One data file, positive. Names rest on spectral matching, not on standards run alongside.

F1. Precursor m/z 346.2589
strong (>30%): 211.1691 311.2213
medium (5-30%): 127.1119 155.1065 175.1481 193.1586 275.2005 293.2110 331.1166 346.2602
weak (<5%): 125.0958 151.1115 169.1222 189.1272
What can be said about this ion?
Ion C18H36NO5+, likely [M+NH4]+ of C18H32O5; structure open. (p = 0.96). Elutes at 585 s.
Peak formulas, by exact mass: m/z 127.1119 C8H15O+ | m/z 151.1115 C10H15O+ (loss of C8H21NO4) | m/z 155.1065 C9H15O2+ (loss of C9H21NO3) | m/z 169.1222 C10H17O2+ (loss of C8H19NO3) | m/z 175.1481 C13H19+ (loss of C5H17NO5) | m/z 211.1691 C13H23O2+ (loss of C5H13NO3) | m/z 275.2005 C18H27O2+ (loss of H9NO3) | m/z 293.2110 C18H29O3+ (loss of 2 H2O + NH3) | m/z 311.2213 C18H31O4+ (loss of H2O + NH3) | m/z 346.2602 C18H36NO5+ precursor

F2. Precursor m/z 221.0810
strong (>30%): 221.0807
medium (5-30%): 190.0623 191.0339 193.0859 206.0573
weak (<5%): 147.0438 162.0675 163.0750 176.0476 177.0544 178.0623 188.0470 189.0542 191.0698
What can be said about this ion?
Ion formula C12H13O4+; adduct and structure open. Likely class: Cinnamic acids and derivatives. May be an in-source fragment. (p = 1.00). Elutes at 598 s.
Peak formulas, by exact mass: m/z 162.0675 C10H10O2+• | m/z 178.0623 C10H10O3+• | m/z 189.0542 C11H9O3+ (loss of CH4O) | m/z 190.0623 C11H10O3+• | m/z 191.0339 C10H7O4+ (loss of C2H6) | m/z 191.0698 C11H11O3+ (loss of CH2O) | m/z 193.0859 C11H13O3+ (loss of CO) | m/z 206.0573 C11H10O4+• | m/z 221.0807 C12H13O4+ precursor

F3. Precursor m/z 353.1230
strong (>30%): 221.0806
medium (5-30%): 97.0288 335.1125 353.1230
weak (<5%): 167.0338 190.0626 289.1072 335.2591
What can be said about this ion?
Ion formula C17H21O8+; adduct and structure open. (p = 0.99). Elutes at 599 s.
Peak formulas, by exact mass: m/z 97.0288 C5H5O2+ | m/z 221.0806 C12H13O4+ (loss of C5H8O4) | m/z 335.1125 C17H19O7+ (loss of H2O) | m/z 353.1230 C17H21O8+ precursor

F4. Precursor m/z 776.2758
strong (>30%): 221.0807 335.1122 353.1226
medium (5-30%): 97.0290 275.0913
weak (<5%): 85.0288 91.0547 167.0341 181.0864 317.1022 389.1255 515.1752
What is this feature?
Unknown. Elutes at 600 s.

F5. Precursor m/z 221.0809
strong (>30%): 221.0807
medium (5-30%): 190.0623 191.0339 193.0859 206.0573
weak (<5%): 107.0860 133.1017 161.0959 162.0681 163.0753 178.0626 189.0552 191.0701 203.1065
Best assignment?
Ion formula C12H13O4+; adduct and structure open. (p = 1.00). Elutes at 621 s.
Peak formulas, by exact mass: m/z 107.0860 C8H11+ (loss of C4H2O4) | m/z 133.1017 C10H13+ (loss of C2O4) | m/z 162.0681 C10H10O2+• | m/z 163.0753 C10H11O2+ (loss of C2H2O2) | m/z 178.0626 C10H10O3+• | m/z 189.0552 C11H9O3+ (loss of CH4O) | m/z 190.0623 C11H10O3+• | m/z 191.0339 C10H7O4+ (loss of C2H6) | m/z 191.0701 C11H11O3+ (loss of CH2O) | m/z 193.0859 C11H13O3+ (loss of CO) | m/z 206.0573 C11H10O4+• | m/z 221.0807 C12H13O4+ precursor

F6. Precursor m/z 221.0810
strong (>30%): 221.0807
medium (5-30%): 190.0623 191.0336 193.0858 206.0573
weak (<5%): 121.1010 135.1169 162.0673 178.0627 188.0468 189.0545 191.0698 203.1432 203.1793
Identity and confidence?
Ion formula C12H13O4+; adduct and structure open. Likely class: Cinnamic acids and derivatives. (p = 1.00). Elutes at 632 s.
Peak formulas, by exact mass: m/z 121.1010 C9H13+ (loss of C3O4) | m/z 162.0673 C10H10O2+• | m/z 178.0627 C10H10O3+• | m/z 189.0545 C11H9O3+ (loss of CH4O) | m/z 190.0623 C11H10O3+• | m/z 191.0336 C10H7O4+ (loss of C2H6) | m/z 191.0698 C11H11O3+ (loss of CH2O) | m/z 193.0858 C11H13O3+ (loss of CO) | m/z 206.0573 C11H10O4+• | m/z 221.0807 C12H13O4+ precursor

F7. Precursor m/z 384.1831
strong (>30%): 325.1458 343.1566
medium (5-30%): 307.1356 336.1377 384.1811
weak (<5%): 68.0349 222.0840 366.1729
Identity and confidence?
Not annotated. Elutes at 644 s.

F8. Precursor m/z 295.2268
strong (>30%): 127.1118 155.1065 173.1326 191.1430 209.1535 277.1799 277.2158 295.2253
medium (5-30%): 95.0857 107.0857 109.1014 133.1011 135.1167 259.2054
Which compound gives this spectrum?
Ion formula C18H31O3+; adduct and structure open. (p = 1.00). Elutes at 652 s.
Peak formulas, by exact mass: m/z 95.0857 C7H11+ | m/z 107.0857 C8H11+ (loss of C10H20O3) | m/z 109.1014 C8H13+ (loss of C10H18O3) | m/z 127.1118 C8H15O+ (loss of C10H16O2) | m/z 133.1011 C10H13+ (loss of C8H18O3) | m/z 135.1167 C10H15+ (loss of C8H16O3) | m/z 155.1065 C9H15O2+ (loss of C9H16O) | m/z 191.1430 C13H19O+ (loss of C5H12O2) | m/z 209.1535 C13H21O2+ (loss of C5H10O) | m/z 259.2054 C18H27O+ (loss of 2 H2O) | m/z 277.2158 C18H29O2+ (loss of H2O) | m/z 295.2253 C18H31O3+ precursor

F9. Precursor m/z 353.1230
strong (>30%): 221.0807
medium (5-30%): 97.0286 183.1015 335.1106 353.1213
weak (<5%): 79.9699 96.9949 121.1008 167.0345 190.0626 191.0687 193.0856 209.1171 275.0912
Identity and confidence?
Ion formula C17H21O8+; adduct and structure open. Likely class: Cinnamic acids and derivatives. (p = 0.99). Elutes at 653 s.
Peak formulas, by exact mass: m/z 97.0286 C5H5O2+ | m/z 183.1015 C10H15O3+ (loss of C7H6O5) | m/z 221.0807 C12H13O4+ (loss of C5H8O4) | m/z 275.0912 C15H15O5+ (loss of C2H6O3) | m/z 353.1213 C17H21O8+ precursor

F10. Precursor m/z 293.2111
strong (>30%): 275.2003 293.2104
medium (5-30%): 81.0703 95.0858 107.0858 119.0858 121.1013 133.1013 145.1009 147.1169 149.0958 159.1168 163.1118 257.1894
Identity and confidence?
Ion formula C18H29O3+; adduct and structure open. Likely class: Fatty Acyls. (p = 0.99). Elutes at 670 s.
Peak formulas, by exact mass: m/z 81.0703 C6H9+ | m/z 95.0858 C7H11+ (loss of C11H18O3) | m/z 107.0858 C8H11+ (loss of C10H18O3) | m/z 119.0858 C9H11+ (loss of C9H18O3) | m/z 121.1013 C9H13+ (loss of C9H16O3) | m/z 133.1013 C10H13+ (loss of C8H16O3) | m/z 145.1009 C11H13+ (loss of C7H16O3) | m/z 147.1169 C11H15+ (loss of C7H14O3) | m/z 149.0958 C10H13O+ (loss of C8H16O2) | m/z 159.1168 C12H15+ (loss of C6H14O3) | m/z 163.1118 C11H15O+ (loss of C7H14O2) | m/z 257.1894 C18H25O+ (loss of 2 H2O) | m/z 275.2003 C18H27O2+ (loss of H2O) | m/z 293.2104 C18H29O3+ precursor

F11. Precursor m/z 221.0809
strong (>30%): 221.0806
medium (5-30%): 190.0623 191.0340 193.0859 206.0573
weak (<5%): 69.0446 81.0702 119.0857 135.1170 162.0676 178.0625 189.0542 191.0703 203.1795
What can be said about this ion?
3,4,5-Trimethoxycinnamic acid, C12H14O5, [M+H-H2O]+, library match (level 2). SMILES COc1cc(C=CC(=O)O)cc(OC)c1OC. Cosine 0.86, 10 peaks. Elutes at 673 s.
Peak formulas, by exact mass: m/z 162.0676 C10H10O2+• | m/z 178.0625 C10H10O3+• | m/z 189.0542 C11H9O3+ (loss of CH4O) | m/z 190.0623 C11H10O3+• | m/z 191.0340 C10H7O4+ (loss of C2H6) | m/z 191.0703 C11H11O3+ (loss of CH2O) | m/z 193.0859 C11H13O3+ (loss of CO) | m/z 206.0573 C11H10O4+• | m/z 221.0806 C12H13O4+ precursor

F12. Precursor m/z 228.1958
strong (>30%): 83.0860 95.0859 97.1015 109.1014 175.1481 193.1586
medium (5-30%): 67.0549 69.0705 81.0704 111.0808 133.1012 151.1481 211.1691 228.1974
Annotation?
Ion formula C13H26NO2+; adduct and structure open. (p = 1.00). Elutes at 678 s.
Peak formulas, by exact mass: m/z 67.0549 C5H7+ (loss of C8H19NO2) | m/z 69.0705 C5H9+ (loss of C8H17NO2) | m/z 81.0704 C6H9+ (loss of C7H17NO2) | m/z 83.0860 C6H11+ (loss of C7H15NO2) | m/z 95.0859 C7H11+ (loss of C6H15NO2) | m/z 97.1015 C7H13+ (loss of C6H13NO2) | m/z 109.1014 C8H13+ (loss of C5H13NO2) | m/z 111.0808 C7H11O+ (loss of C6H15NO) | m/z 133.1012 C10H13+ (loss of C3H13NO2) | m/z 151.1481 C11H19+ (loss of C2H7NO2) | m/z 175.1481 C13H19+ (loss of 2 H2O + NH3) | m/z 193.1586 C13H21O+ (loss of H2O + NH3) | m/z 211.1691 C13H23O2+ (loss of NH3) | m/z 228.1974 C13H26NO2+ precursor

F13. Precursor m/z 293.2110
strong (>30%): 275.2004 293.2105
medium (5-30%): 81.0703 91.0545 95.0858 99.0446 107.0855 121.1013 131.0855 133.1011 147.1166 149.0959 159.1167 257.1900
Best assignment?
Ion formula C18H29O3+; adduct and structure open. (p = 0.99). Elutes at 681 s.
Peak formulas, by exact mass: m/z 81.0703 C6H9+ | m/z 91.0545 C7H7+ | m/z 95.0858 C7H11+ (loss of C11H18O3) | m/z 99.0446 C5H7O2+ (loss of C13H22O) | m/z 107.0855 C8H11+ (loss of C10H18O3) | m/z 121.1013 C9H13+ (loss of C9H16O3) | m/z 131.0855 C10H11+ (loss of C8H18O3) | m/z 133.1011 C10H13+ (loss of C8H16O3) | m/z 147.1166 C11H15+ (loss of C7H14O3) | m/z 149.0959 C10H13O+ (loss of C8H16O2) | m/z 159.1167 C12H15+ (loss of C6H14O3) | m/z 257.1900 C18H25O+ (loss of 2 H2O) | m/z 275.2004 C18H27O2+ (loss of H2O) | m/z 293.2105 C18H29O3+ precursor

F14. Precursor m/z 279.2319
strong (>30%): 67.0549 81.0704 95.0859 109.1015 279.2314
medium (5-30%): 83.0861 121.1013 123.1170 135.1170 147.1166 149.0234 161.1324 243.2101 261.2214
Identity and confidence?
Ion formula C18H31O2+; adduct and structure open. (p = 1.00). Elutes at 686 s.
Peak formulas, by exact mass: m/z 67.0549 C5H7+ | m/z 81.0704 C6H9+ (loss of C12H22O2) | m/z 83.0861 C6H11+ (loss of C12H20O2) | m/z 95.0859 C7H11+ (loss of C11H20O2) | m/z 109.1015 C8H13+ (loss of C10H18O2) | m/z 121.1013 C9H13+ (loss of C9H18O2) | m/z 123.1170 C9H15+ (loss of C9H16O2) | m/z 135.1170 C10H15+ (loss of C8H16O2) | m/z 147.1166 C11H15+ (loss of C7H16O2) | m/z 161.1324 C12H17+ (loss of C6H14O2) | m/z 243.2101 C18H27+ (loss of 2 H2O) | m/z 261.2214 C18H29O+ (loss of H2O) | m/z 279.2314 C18H31O2+ precursor

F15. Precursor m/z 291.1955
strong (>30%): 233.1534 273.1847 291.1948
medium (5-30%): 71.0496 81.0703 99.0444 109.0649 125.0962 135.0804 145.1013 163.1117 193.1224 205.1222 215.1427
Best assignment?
Ion formula C18H27O3+; adduct and structure open. (p = 0.99). Elutes at 689 s.
Peak formulas, by exact mass: m/z 71.0496 C4H7O+ | m/z 81.0703 C6H9+ | m/z 99.0444 C5H7O2+ (loss of C13H20O) | m/z 109.0649 C7H9O+ (loss of C11H18O2) | m/z 125.0962 C8H13O+ (loss of C10H14O2) | m/z 135.0804 C9H11O+ (loss of C9H16O2) | m/z 145.1013 C11H13+ (loss of C7H14O3) | m/z 163.1117 C11H15O+ (loss of C7H12O2) | m/z 193.1224 C12H17O2+ (loss of C6H10O) | m/z 205.1222 C13H17O2+ (loss of C5H10O) | m/z 215.1427 C15H19O+ (loss of C3H8O2) | m/z 233.1534 C15H21O2+ (loss of C3H6O) | m/z 273.1847 C18H25O2+ (loss of H2O) | m/z 291.1948 C18H27O3+ precursor

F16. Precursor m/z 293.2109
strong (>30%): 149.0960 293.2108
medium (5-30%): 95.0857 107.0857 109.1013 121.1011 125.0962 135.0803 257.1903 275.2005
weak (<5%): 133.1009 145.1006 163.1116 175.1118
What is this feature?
Ion formula C18H29O3+; adduct and structure open. (p = 1.00). Elutes at 705 s.
Peak formulas, by exact mass: m/z 95.0857 C7H11+ (loss of C11H18O3) | m/z 107.0857 C8H11+ (loss of C10H18O3) | m/z 109.1013 C8H13+ (loss of C10H16O3) | m/z 121.1011 C9H13+ (loss of C9H16O3) | m/z 125.0962 C8H13O+ (loss of C10H16O2) | m/z 133.1009 C10H13+ (loss of C8H16O3) | m/z 135.0803 C9H11O+ (loss of C9H18O2) | m/z 145.1006 C11H13+ (loss of C7H16O3) | m/z 149.0960 C10H13O+ (loss of C8H16O2) | m/z 163.1116 C11H15O+ (loss of C7H14O2) | m/z 175.1118 C12H15O+ (loss of C6H14O2) | m/z 257.1903 C18H25O+ (loss of 2 H2O) | m/z 275.2005 C18H27O2+ (loss of H2O) | m/z 293.2108 C18H29O3+ precursor

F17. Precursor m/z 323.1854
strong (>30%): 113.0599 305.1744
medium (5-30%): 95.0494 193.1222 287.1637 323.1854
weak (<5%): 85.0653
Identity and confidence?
Ion formula C18H27O5+; adduct and structure open. (p = 1.00). Elutes at 727 s.
Peak formulas, by exact mass: m/z 85.0653 C5H9O+ | m/z 95.0494 C6H7O+ | m/z 113.0599 C6H9O2+ | m/z 193.1222 C12H17O2+ (loss of C6H10O3) | m/z 287.1637 C18H23O3+ (loss of 2 H2O) | m/z 305.1744 C18H25O4+ (loss of H2O) | m/z 323.1854 C18H27O5+ precursor

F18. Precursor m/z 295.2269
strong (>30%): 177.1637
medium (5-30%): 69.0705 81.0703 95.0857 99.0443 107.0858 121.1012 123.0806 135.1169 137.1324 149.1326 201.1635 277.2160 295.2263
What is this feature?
Ion C18H31O3+, likely [M+H]+ of C18H30O3; structure open. (p = 0.90). Elutes at 733 s.
Peak formulas, by exact mass: m/z 69.0705 C5H9+ | m/z 81.0703 C6H9+ | m/z 95.0857 C7H11+ | m/z 99.0443 C5H7O2+ (loss of C13H24O) | m/z 107.0858 C8H11+ (loss of C10H20O3) | m/z 121.1012 C9H13+ (loss of C9H18O3) | m/z 123.0806 C8H11O+ (loss of C10H20O2) | m/z 135.1169 C10H15+ (loss of C8H16O3) | m/z 137.1324 C10H17+ (loss of C8H14O3) | m/z 149.1326 C11H17+ (loss of C7H14O3) | m/z 177.1637 C13H21+ (loss of C5H10O3) | m/z 201.1635 C15H21+ (loss of C3H10O3) | m/z 277.2160 C18H29O2+ (loss of H2O) | m/z 295.2263 C18H31O3+ precursor

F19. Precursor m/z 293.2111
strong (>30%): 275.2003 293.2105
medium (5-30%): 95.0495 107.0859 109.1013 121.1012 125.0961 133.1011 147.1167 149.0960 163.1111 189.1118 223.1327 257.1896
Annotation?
Ion formula C18H29O3+; adduct and structure open. (p = 0.99). Elutes at 743 s.
Peak formulas, by exact mass: m/z 95.0495 C6H7O+ (loss of C12H22O2) | m/z 107.0859 C8H11+ (loss of C10H18O3) | m/z 109.1013 C8H13+ (loss of C10H16O3) | m/z 121.1012 C9H13+ (loss of C9H16O3) | m/z 125.0961 C8H13O+ (loss of C10H16O2) | m/z 133.1011 C10H13+ (loss of C8H16O3) | m/z 147.1167 C11H15+ (loss of C7H14O3) | m/z 149.0960 C10H13O+ (loss of C8H16O2) | m/z 163.1111 C11H15O+ (loss of C7H14O2) | m/z 223.1327 C13H19O3+ (loss of C5H10) | m/z 257.1896 C18H25O+ (loss of 2 H2O) | m/z 275.2003 C18H27O2+ (loss of H2O) | m/z 293.2105 C18H29O3+ precursor

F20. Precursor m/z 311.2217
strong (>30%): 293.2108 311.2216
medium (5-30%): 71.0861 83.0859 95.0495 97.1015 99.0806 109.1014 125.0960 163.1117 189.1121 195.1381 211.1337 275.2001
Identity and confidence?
Ion formula C18H31O4+; adduct and structure open. (p = 1.00). Elutes at 744 s.
Peak formulas, by exact mass: m/z 71.0861 C5H11+ | m/z 83.0859 C6H11+ | m/z 95.0495 C6H7O+ | m/z 97.1015 C7H13+ | m/z 99.0806 C6H11O+ | m/z 109.1014 C8H13+ | m/z 125.0960 C8H13O+ (loss of C10H18O3) | m/z 163.1117 C11H15O+ (loss of C7H16O3) | m/z 189.1121 C9H17O4+ (loss of C9H14) | m/z 195.1381 C12H19O2+ (loss of C6H12O2) | m/z 211.1337 C12H19O3+ (loss of C6H12O) | m/z 275.2001 C18H27O2+ (loss of 2 H2O) | m/z 293.2108 C18H29O3+ (loss of H2O) | m/z 311.2216 C18H31O4+ precursor

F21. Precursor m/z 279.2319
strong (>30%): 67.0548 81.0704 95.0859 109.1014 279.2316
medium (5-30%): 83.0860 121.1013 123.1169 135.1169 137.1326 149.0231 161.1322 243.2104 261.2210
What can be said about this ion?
Ion formula C18H31O2+; adduct and structure open. (p = 1.00). Elutes at 751 s.
Peak formulas, by exact mass: m/z 67.0548 C5H7+ | m/z 81.0704 C6H9+ (loss of C12H22O2) | m/z 83.0860 C6H11+ (loss of C12H20O2) | m/z 95.0859 C7H11+ (loss of C11H20O2) | m/z 109.1014 C8H13+ (loss of C10H18O2) | m/z 121.1013 C9H13+ (loss of C9H18O2) | m/z 123.1169 C9H15+ (loss of C9H16O2) | m/z 135.1169 C10H15+ (loss of C8H16O2) | m/z 137.1326 C10H17+ (loss of C8H14O2) | m/z 161.1322 C12H17+ (loss of C6H14O2) | m/z 243.2104 C18H27+ (loss of 2 H2O) | m/z 261.2210 C18H29O+ (loss of H2O) | m/z 279.2316 C18H31O2+ precursor

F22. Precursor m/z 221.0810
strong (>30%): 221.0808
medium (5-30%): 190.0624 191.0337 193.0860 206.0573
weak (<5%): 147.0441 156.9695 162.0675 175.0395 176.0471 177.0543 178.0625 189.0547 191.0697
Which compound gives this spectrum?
Level 2: 3,4,5-Trimethoxycinnamic acid | C12H14O5 | [M+H-H2O]+ | COc1cc(C=CC(=O)O)cc(OC)c1OC. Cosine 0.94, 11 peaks. Elutes at 751 s.
Peak formulas, by exact mass: m/z 147.0441 C9H7O2+ coumaroyl acylium | m/z 162.0675 C10H10O2+• | m/z 175.0395 C10H7O3+ (loss of C2H6O) | m/z 177.0543 C10H9O3+ feruloyl acylium | m/z 178.0625 C10H10O3+• | m/z 189.0547 C11H9O3+ (loss of CH4O) | m/z 190.0624 C11H10O3+• | m/z 191.0337 C10H7O4+ (loss of C2H6) | m/z 191.0697 C11H11O3+ (loss of CH2O) | m/z 193.0860 C11H13O3+ (loss of CO) | m/z 206.0573 C11H10O4+• | m/z 221.0808 C12H13O4+ precursor

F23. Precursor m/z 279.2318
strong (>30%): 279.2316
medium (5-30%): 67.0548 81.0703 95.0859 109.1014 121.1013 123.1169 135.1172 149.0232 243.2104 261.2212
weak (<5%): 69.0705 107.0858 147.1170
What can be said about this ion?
Ion formula C18H31O2+; adduct and structure open. (p = 1.00). Elutes at 761 s.
Peak formulas, by exact mass: m/z 67.0548 C5H7+ | m/z 69.0705 C5H9+ | m/z 81.0703 C6H9+ (loss of C12H22O2) | m/z 95.0859 C7H11+ (loss of C11H20O2) | m/z 107.0858 C8H11+ (loss of C10H20O2) | m/z 109.1014 C8H13+ (loss of C10H18O2) | m/z 121.1013 C9H13+ (loss of C9H18O2) | m/z 123.1169 C9H15+ (loss of C9H16O2) | m/z 135.1172 C10H15+ (loss of C8H16O2) | m/z 147.1170 C11H15+ (loss of C7H16O2) | m/z 243.2104 C18H27+ (loss of 2 H2O) | m/z 261.2212 C18H29O+ (loss of H2O) | m/z 279.2316 C18H31O2+ precursor

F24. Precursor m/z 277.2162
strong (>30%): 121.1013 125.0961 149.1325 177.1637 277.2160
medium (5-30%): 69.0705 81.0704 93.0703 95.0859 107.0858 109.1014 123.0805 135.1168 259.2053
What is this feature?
Ion formula C18H29O2+; adduct and structure open. (p = 1.00). Elutes at 763 s.
Peak formulas, by exact mass: m/z 69.0705 C5H9+ | m/z 81.0704 C6H9+ (loss of C12H20O2) | m/z 93.0703 C7H9+ (loss of C11H20O2) | m/z 95.0859 C7H11+ (loss of C11H18O2) | m/z 107.0858 C8H11+ (loss of C10H18O2) | m/z 109.1014 C8H13+ (loss of C10H16O2) | m/z 121.1013 C9H13+ (loss of C9H16O2) | m/z 123.0805 C8H11O+ (loss of C10H18O) | m/z 125.0961 C8H13O+ (loss of C10H16O) | m/z 135.1168 C10H15+ (loss of C8H14O2) | m/z 149.1325 C11H17+ (loss of C7H12O2) | m/z 177.1637 C13H21+ (loss of C5H8O2) | m/z 259.2053 C18H27O+ (loss of H2O) | m/z 277.2160 C18H29O2+ precursor

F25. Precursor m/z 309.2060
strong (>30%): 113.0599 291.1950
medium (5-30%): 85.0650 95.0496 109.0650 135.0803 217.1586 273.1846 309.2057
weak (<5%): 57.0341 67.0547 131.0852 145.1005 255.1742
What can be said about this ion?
Ion formula C18H29O4+; adduct and structure open. (p = 0.97). Elutes at 775 s.
Peak formulas, by exact mass: m/z 85.0650 C5H9O+ | m/z 95.0496 C6H7O+ | m/z 109.0650 C7H9O+ | m/z 113.0599 C6H9O2+ (loss of C12H20O2) | m/z 135.0803 C9H11O+ (loss of C9H18O3) | m/z 217.1586 C15H21O+ (loss of C3H8O3) | m/z 273.1846 C18H25O2+ (loss of 2 H2O) | m/z 291.1950 C18H27O3+ (loss of H2O) | m/z 309.2057 C18H29O4+ precursor

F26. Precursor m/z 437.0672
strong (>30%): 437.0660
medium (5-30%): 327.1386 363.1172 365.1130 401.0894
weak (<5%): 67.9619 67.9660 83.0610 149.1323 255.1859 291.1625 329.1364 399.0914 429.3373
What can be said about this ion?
Unassigned. Elutes at 782 s.

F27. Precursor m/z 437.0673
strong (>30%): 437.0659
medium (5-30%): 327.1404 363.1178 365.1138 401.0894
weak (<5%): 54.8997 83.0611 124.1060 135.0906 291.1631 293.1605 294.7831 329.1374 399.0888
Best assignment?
Not annotated. Elutes at 793 s.

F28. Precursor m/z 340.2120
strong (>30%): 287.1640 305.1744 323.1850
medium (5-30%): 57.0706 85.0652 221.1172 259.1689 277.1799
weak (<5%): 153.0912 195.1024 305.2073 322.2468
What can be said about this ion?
Ion C18H30NO5+, likely [M+NH4]+ of C18H26O5; structure open. (p = 0.97). Elutes at 797 s.
Peak formulas, by exact mass: m/z 57.0706 C4H9+ | m/z 85.0652 C5H9O+ | m/z 221.1172 C13H17O3+ (loss of C5H13NO2) | m/z 259.1689 C17H23O2+ (loss of CH7NO3) | m/z 277.1799 C17H25O3+ (loss of CH5NO2) | m/z 287.1640 C18H23O3+ (loss of 2 H2O + NH3) | m/z 305.1744 C18H25O4+ (loss of H2O + NH3) | m/z 323.1850 C18H27O5+ (loss of NH3)

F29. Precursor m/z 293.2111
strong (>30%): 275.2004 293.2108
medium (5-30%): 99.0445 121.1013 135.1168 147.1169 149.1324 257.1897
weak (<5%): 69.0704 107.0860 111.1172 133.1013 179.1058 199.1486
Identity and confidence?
Ion formula C18H29O3+; adduct and structure open. (p = 0.99). Elutes at 810 s.
Peak formulas, by exact mass: m/z 69.0704 C5H9+ | m/z 99.0445 C5H7O2+ (loss of C13H22O) | m/z 107.0860 C8H11+ (loss of C10H18O3) | m/z 111.1172 C8H15+ (loss of C10H14O3) | m/z 121.1013 C9H13+ (loss of C9H16O3) | m/z 133.1013 C10H13+ (loss of C8H16O3) | m/z 135.1168 C10H15+ (loss of C8H14O3) | m/z 147.1169 C11H15+ (loss of C7H14O3) | m/z 149.1324 C11H17+ (loss of C7H12O3) | m/z 179.1058 C11H15O2+ (loss of C7H14O) | m/z 199.1486 C15H19+ (loss of C3H10O3) | m/z 257.1897 C18H25O+ (loss of 2 H2O) | m/z 275.2004 C18H27O2+ (loss of H2O) | m/z 293.2108 C18H29O3+ precursor

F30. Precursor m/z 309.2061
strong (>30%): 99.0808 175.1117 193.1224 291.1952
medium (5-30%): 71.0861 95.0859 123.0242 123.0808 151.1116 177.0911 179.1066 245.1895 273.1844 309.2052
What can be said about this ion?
Ion formula C18H29O4+; adduct and structure open. (p = 0.99). Elutes at 818 s.
Peak formulas, by exact mass: m/z 71.0861 C5H11+ | m/z 95.0859 C7H11+ | m/z 99.0808 C6H11O+ | m/z 123.0808 C8H11O+ (loss of C10H18O3) | m/z 151.1116 C10H15O+ (loss of C8H14O3) | m/z 175.1117 C12H15O+ (loss of C6H14O3) | m/z 177.0911 C11H13O2+ (loss of C7H16O2) | m/z 179.1066 C11H15O2+ (loss of C7H14O2) | m/z 193.1224 C12H17O2+ (loss of C6H12O2) | m/z 245.1895 C17H25O+ (loss of CH2O2 + H2O) | m/z 273.1844 C18H25O2+ (loss of 2 H2O) | m/z 291.1952 C18H27O3+ (loss of H2O) | m/z 309.2052 C18H29O4+ precursor

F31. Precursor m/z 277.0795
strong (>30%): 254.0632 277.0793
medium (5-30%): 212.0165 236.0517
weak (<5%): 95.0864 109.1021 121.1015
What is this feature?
Unknown. Elutes at 830 s.

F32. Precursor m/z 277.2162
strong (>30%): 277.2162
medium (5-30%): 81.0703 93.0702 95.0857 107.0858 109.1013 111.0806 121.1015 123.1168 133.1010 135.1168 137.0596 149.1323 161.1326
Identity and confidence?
Ion formula C18H29O2+; adduct and structure open. (p = 1.00). Elutes at 836 s.
Peak formulas, by exact mass: m/z 81.0703 C6H9+ (loss of C12H20O2) | m/z 93.0702 C7H9+ (loss of C11H20O2) | m/z 95.0857 C7H11+ (loss of C11H18O2) | m/z 107.0858 C8H11+ (loss of C10H18O2) | m/z 109.1013 C8H13+ (loss of C10H16O2) | m/z 111.0806 C7H11O+ (loss of C11H18O) | m/z 121.1015 C9H13+ (loss of C9H16O2) | m/z 123.1168 C9H15+ (loss of C9H14O2) | m/z 133.1010 C10H13+ (loss of C8H16O2) | m/z 135.1168 C10H15+ (loss of C8H14O2) | m/z 137.0596 C8H9O2+ (loss of C10H20) | m/z 149.1323 C11H17+ (loss of C7H12O2) | m/z 161.1326 C12H17+ (loss of C6H12O2) | m/z 277.2162 C18H29O2+ precursor

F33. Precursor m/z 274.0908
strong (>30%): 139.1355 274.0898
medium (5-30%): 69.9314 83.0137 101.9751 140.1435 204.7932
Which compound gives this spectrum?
Unknown. Elutes at 843 s.

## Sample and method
Sample origin: Solanum
Instrument: Q Exactive Plus
Preparation in this study: Herbarium plant material extracted; LC-MS/MS on Q Exactive Plus in positive mode.
Study design: Herbarium leaf specimens from 15 Solanum species were profiled by untargeted LC-MS/MS. The design is a survey of species chemistry, with no treatment groups.
Sample: method: positive mode, Q Exactive Plus; material: herbarium plant specimen
Study: RFA Herbarium Solanum samples 2018
Accession: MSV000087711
